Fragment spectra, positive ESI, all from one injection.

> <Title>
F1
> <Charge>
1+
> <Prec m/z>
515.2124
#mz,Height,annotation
60.0811,4.6,C3H10N+
84.9373,1.1,
86.0962,11.6,C5H12N+
98.9842,1.3,
104.1069,100.0,C5H14NO+
124.9998,19.3,C2H6O4P+
159.9857,1.1,
184.0734,12.4,C5H15NO4P+
225.1470,1.2,
258.0787,2.5,
258.1099,62.9,C8H21NO6P+
273.2614,1.3,
304.2690,2.4,
304.3084,1.9,
515.2109,6.4,C16H41N2O12P2+ (precursor)
Result: Ion formula C16H41N2O12P2+; adduct and structure open. Class: Glycerophospholipids. Retention time: 512 s. Energy setting: 40.

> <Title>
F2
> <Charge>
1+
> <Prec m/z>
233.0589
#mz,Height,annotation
56.0495,2.1,
58.9951,14.3,C2H3S+
76.0214,100.0,C2H6NS+
83.0603,11.7,C4H7N2+
84.0443,28.5,C4H6NO+
86.9899,1.9,
98.0057,1.9,
100.0214,1.5,
105.0004,1.1,
124.0216,3.8,
129.0658,3.9,
130.0498,21.7,C5H8NO3+
132.0111,1.2,
141.0479,7.1,C6H9N2S+ (C2H4O4 lost)
142.0321,3.4,
146.0269,3.3,
170.0269,10.9,C7H8NO2S+ (CH5NO2 lost)
187.0535,21.9,C7H11N2O2S+ (CH2O2 lost)
215.0490,2.4,
216.0323,4.2,C8H10NO4S+ (NH3 lost)
233.0587,54.9,C8H13N2O4S+ (precursor)
Result: Ion formula C8H13N2O4S+; adduct and structure open. Class: Carboxylic acids and derivatives. Retention time: 533 s. Energy setting: 40.

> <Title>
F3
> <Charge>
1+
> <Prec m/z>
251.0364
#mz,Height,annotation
108.0113,8.4,C2H6NO2S+
126.0218,100.0,C2H8NO3S+
Result: Ion formula C4H15N2O6S2+; adduct and structure open. Retention time: 513 s. Energy setting: 40.

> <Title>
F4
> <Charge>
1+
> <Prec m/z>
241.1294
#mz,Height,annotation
68.0494,2.7,C4H6N+
87.0998,3.9,
95.0603,5.2,C5H7N2+
96.0680,14.6,
97.0760,3.8,C5H9N2+
109.0760,56.9,C6H9N2+
124.0871,4.5,C6H10N3+
124.9996,7.7,
125.1072,21.8,
126.0026,3.0,
126.0917,3.8,
126.1026,20.0,C6H12N3+
150.1023,2.3,
153.0659,13.6,C7H9N2O2+ (C3H8N2O lost)
168.1136,4.8,C8H14N3O+ (C2H3NO2 lost)
170.0921,28.6,C7H12N3O2+ (C3H5NO lost)
171.1125,29.6,
180.1129,3.9,C9H14N3O+ (CH3NO2 lost)
182.0297,2.3,
197.1399,6.7,C9H17N4O+ (CO2 lost)
224.1035,3.8,C10H14N3O3+ (NH3 lost)
231.8473,2.0,
231.8707,1.9,
241.1293,100.0,C10H17N4O3+ (precursor)
Result: Formula C10H16N4O3, ion [M+H]+. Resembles Anserine (O=C(O)C(Cc1cncn1C)N=C(O)CCN) but not peak for peak; possibly an isomer. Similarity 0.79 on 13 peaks. Retention time: 511 s. Energy setting: 40.

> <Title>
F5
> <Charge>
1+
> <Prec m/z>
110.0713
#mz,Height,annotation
56.0495,3.8,C3H6N+ (C2H2N2 lost)
63.0356,1.8,
81.0443,2.9,C4H5N2+ (CH3N lost)
83.0602,40.8,C4H7N2+ (HCN lost)
90.9668,2.0,
92.0164,22.0,
93.0446,33.4,C5H5N2+ (NH3 lost)
95.0166,2.2,
110.0712,100.0,C5H8N3+ (precursor)
Result: Ion formula C5H8N3+; adduct and structure open. Possibly formed in the source. Retention time: 534 s. Energy setting: 40.

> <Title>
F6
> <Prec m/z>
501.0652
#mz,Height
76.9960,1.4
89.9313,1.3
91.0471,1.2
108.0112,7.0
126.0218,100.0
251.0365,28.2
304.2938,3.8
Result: Unknown. Retention time: 517 s. Energy setting: 40.

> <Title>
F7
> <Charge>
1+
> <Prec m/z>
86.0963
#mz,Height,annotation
56.0496,7.5,C3H6N+ (C2H6 lost)
58.0654,5.3,C3H8N+ (C2H4 lost)
68.0495,12.9,
69.0336,21.4,
71.0729,61.9,
86.0963,100.0,C5H12N+ (precursor)
Result: Ion formula C5H12N+; adduct and structure open. Possibly formed in the source. Retention time: 511 s. Energy setting: 40.

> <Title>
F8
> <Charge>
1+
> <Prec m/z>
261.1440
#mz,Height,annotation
58.0653,3.5,C3H8N+
59.0731,1.4,
60.0808,2.1,C3H10N+
96.0441,0.8,
98.0601,1.7,
100.0755,4.4,C5H10NO+
110.0601,0.7,
117.1020,0.7,
118.0862,0.7,
138.0551,1.4,
155.1179,0.5,
184.0597,0.9,
215.1388,43.1,C10H19N2O3+ (CH2O2 lost)
261.1441,100.0,C11H21N2O5+ (precursor)
Result: Ion C11H21N2O5+, likely [M+H]+ of C11H20N2O5; structure open. Retention time: 530 s. Energy setting: 40.

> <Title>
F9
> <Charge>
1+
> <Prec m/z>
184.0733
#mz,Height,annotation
60.0808,8.0,C3H10N+
71.0729,4.1,
86.0963,46.1,C5H12N+ (H3PO4 lost)
98.9841,7.2,H4O4P+ (C5H11N lost)
104.1068,1.6,
124.9997,43.1,C2H6O4P+ (C3H9N lost)
184.0732,100.0,C5H15NO4P+ (precursor)
Result: Ion formula C5H15NO4P+; adduct and structure open. Retention time: 516 s. Energy setting: 40.

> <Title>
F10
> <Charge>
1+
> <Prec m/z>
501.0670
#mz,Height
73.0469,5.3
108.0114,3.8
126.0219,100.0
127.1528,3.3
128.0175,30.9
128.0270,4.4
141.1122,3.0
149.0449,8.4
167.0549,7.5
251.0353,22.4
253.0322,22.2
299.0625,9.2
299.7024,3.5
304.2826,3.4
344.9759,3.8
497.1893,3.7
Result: Unassigned. Retention time: 508 s. Energy setting: 40.

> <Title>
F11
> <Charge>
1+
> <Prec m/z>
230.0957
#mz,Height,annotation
58.0653,1.6,
60.0809,19.7,C3H10N+ protonated trimethylamine
67.0418,1.1,
68.0495,6.0,C4H6N+
69.0572,7.0,
83.0606,1.2,C4H7N2+
86.0058,2.1,C3H4NS+
94.0525,1.0,
100.0214,6.1,C4H6NS+
127.0324,100.0,C5H7N2S+
143.0275,1.9,C5H7N2OS+ (C4H9NO lost)
148.0869,6.3,
186.0773,1.2,
186.1058,49.4,C8H16N3S+ (CO2 lost)
230.0961,31.0,C9H16N3O2S+ (precursor)
Result: Putatively Ergothioneine (C9H15N3O2S, [M+H]+): C[N+](C)(C)C(Cc1c[nH]c(=S)[nH]1)C(=O)[O-]. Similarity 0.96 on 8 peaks. Retention time: 517 s. Energy setting: 40.

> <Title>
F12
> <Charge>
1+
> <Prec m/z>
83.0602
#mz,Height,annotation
55.0544,2.0,
56.0496,29.3,C3H6N+ (HCN lost)
66.0338,2.8,C4H4N+ (NH3 lost)
83.0602,100.0,C4H7N2+ (precursor)
Result: Ion C4H7N2+, likely [M+H]+ of C4H6N2; structure open. Retention time: 531 s. Energy setting: 40.
Structure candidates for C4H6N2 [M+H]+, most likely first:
- Fomepizole, Cc1cn[nH]c1 (0.09)
- 4-methylimidazole, Cc1cnc[nH]1 (0.05)
- N-methylpyrazole, Cn1cccn1 (0.04)
- 5-methyl-1H-pyrazole, Cc1ccn[nH]1 (0.03)
- 1-Methylimidazole, Cn1ccnc1 (0.03)
- not listed (0.76)

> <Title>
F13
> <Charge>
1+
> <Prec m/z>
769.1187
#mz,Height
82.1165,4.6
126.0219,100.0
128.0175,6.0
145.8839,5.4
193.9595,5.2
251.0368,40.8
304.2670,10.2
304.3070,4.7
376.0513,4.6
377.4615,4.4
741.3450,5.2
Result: No annotation. Retention time: 514 s. Energy setting: 40.

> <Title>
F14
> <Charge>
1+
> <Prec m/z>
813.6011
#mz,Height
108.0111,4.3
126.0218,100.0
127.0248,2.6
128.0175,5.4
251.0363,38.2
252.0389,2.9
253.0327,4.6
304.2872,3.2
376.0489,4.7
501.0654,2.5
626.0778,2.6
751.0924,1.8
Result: No confident match or formula. Retention time: 511 s. Energy setting: 40.

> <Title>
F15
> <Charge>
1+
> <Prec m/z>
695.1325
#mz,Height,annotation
97.0285,5.2,C5H5O2+
136.0618,100.0,C5H6N5+
228.9627,1.2,
348.0700,41.0,
Result: Ion formula C20H29N10O14P2+; adduct and structure open. Retention time: 523 s. Energy setting: 40.
Structure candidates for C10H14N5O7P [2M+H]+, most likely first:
- adenosine 5'-monophosphate, Nc1ncnc2c1ncn2C1OC(COP(=O)(O)O)C(O)C1O (0.30)
- not listed (0.70)

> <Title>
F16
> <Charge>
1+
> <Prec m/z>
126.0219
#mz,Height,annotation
84.9782,0.9,
108.0112,52.5,C2H6NO2S+ (H2O lost)
108.9952,2.5,C2H5O3S+ (NH3 lost)
126.0219,100.0,C2H8NO3S+ (precursor)
Result: Ion formula C2H8NO3S+; adduct and structure open. Class: Organic sulfonic acids and derivatives. Possibly formed in the source. Retention time: 518 s. Energy setting: 40.

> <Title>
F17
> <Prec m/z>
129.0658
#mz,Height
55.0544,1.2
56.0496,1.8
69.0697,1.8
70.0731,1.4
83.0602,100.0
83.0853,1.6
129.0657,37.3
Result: No confident match or formula. Retention time: 524 s. Energy setting: 40.

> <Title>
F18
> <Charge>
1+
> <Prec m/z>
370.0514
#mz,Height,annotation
97.0284,8.8,C5H5O2+
119.0104,30.2,C5H4NaO2+
120.9659,35.6,
136.0615,23.1,C5H6N5+ protonated adenine
158.0436,100.0,C5H5N5Na+
187.0245,3.2,
208.8453,2.7,
234.9973,32.2,C5H9NaO7P+
250.0933,18.0,
272.0755,4.8,
290.0857,2.7,
325.1481,2.8,
370.0517,78.9,C10H14N5NaO7P+ (precursor)
Result: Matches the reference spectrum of adenosine 5'-monophosphate. Formula C10H14N5O7P, ion [M+Na]+, structure Nc1ncnc2c1ncn2C1OC(COP(=O)(O)O)C(O)C1O. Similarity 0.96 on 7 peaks. Retention time: 531 s. Energy setting: 40.

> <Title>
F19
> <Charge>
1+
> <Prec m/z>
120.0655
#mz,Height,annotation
56.0496,27.2,C3H6N+ (CH2O2 + H2O lost)
61.9194,1.5,
74.0235,2.7,
74.0599,100.0,C3H8NO+ (CH2O2 lost)
84.0444,2.4,
94.9858,1.7,
102.0550,13.9,C4H8NO2+ (H2O lost)
102.0914,3.3,
120.0654,11.6,C4H10NO3+ (precursor)
Result: Ion C4H10NO3+, likely [M+H]+ of C4H9NO3; structure open. Retention time: 535 s. Energy setting: 40.
Structure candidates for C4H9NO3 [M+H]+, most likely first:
- threonine, CC(O)C(N)C(=O)O (0.12)
- not listed (0.88)

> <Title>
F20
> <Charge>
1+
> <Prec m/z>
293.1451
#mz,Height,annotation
69.0302,2.6,
84.0443,67.1,C4H6NO+
88.9855,4.3,
101.0710,6.6,C4H9N2O+
116.0162,3.4,
118.0123,10.9,
126.0549,2.8,
130.0497,85.9,C5H8NO3+
142.0504,3.8,
144.0277,9.1,
146.0067,4.9,
147.0762,100.0,C5H11N2O3+
162.0207,2.8,
190.0168,4.4,
211.0715,3.3,
218.0129,3.0,
229.8177,4.5,
231.9069,3.2,
247.0562,10.9,
275.0512,5.4,
Result: Ion formula C10H21N4O6+; adduct and structure open. Class: Carboxylic acids and derivatives. Retention time: 536 s. Energy setting: 40.

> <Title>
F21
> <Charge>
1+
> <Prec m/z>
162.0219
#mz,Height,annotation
57.9873,1.1,
58.9951,63.2,C2H3S+
60.0811,1.9,
61.0109,1.2,
73.0107,3.7,
76.0392,6.8,C2H6NO2+ (C3H2OS lost)
85.0284,1.1,
86.9898,44.5,C3H3OS+ (C2H5NO2 lost)
88.0215,8.1,C3H6NS+ (C2H2O3 lost)
103.0392,1.8,
103.9146,1.0,
116.0163,100.0,C4H6NOS+ (CH2O2 lost)
144.0115,18.3,C5H6NO2S+ (H2O lost)
162.0216,10.7,C5H8NO3S+ (precursor)
Result: Ion formula C5H8NO3S+; adduct and structure open. Retention time: 535 s. Energy setting: 40.

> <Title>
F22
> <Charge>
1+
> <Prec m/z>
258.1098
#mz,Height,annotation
60.0809,6.8,C3H10N+
71.0730,2.2,
86.0963,17.3,C5H12N+
98.9842,3.1,H4O4P+
104.1068,100.0,C5H14NO+
124.9997,28.3,C2H6O4P+
166.0624,1.5,
184.0731,11.7,C5H15NO4P+ (C3H6O2 lost)
258.1097,36.9,C8H21NO6P+ (precursor)
Result: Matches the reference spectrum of Glycero-3-phosphocholine. Formula C8H20NO6P, ion [M+H]+, structure C[N+](C)(C)CCOP(=O)([O-])OCC(O)CO. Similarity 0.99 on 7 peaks. Retention time: 513 s. Energy setting: 40.

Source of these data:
Mass spectrometer: Thermo Q Exactive HF-X Orbitrap
Study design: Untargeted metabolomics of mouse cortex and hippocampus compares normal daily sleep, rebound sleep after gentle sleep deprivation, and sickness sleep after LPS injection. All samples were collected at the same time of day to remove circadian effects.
Run type: pooled QC
Method: data-dependent MS/MS, positive mode
Sample: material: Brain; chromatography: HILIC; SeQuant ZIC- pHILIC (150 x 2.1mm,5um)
Dataset: Balancing brain metabolic states during sickness and recovery sleep
Accession: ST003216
